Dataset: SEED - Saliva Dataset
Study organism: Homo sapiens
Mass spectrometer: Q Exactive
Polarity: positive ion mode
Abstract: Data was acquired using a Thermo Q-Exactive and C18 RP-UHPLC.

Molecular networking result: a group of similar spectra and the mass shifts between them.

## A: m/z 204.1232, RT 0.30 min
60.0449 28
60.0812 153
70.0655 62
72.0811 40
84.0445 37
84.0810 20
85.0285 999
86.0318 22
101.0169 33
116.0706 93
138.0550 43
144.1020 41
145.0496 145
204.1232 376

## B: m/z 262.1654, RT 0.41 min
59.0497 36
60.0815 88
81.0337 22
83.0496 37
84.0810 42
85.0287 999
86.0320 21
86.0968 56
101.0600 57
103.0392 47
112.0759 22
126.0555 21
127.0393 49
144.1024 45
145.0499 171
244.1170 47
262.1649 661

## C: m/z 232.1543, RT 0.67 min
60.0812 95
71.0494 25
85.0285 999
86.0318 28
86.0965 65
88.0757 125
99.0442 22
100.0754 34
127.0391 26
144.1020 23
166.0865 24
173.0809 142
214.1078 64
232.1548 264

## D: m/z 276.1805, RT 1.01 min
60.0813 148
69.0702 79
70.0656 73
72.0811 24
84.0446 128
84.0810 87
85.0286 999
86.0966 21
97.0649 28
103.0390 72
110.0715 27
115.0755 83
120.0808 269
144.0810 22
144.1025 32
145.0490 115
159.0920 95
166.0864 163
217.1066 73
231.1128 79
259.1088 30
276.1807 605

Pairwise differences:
B vs C: delta m/z 30.0111, +CH2O
B vs A: delta m/z 58.0422, +C3H6O
D vs B: delta m/z 14.0151, +CH2

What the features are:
B: Lipid: CAR 5:0;O (C12H23NO5, [M+H]+).
C: Main product ions: 173.0809 C8H13O4+, 85.0285 C4H5O2+, 71.0494 C4H7O+, 60.0812 C3H10N+. Lipid CAR 4:0 (C11H21NO4, [M+H]+), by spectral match.
A: Ion formula C9H18NO4+; adduct and structure open.
D: CAR 6:0;O, C13H25NO5, [M+H]+; acylcarnitine by its class-specific fragments.
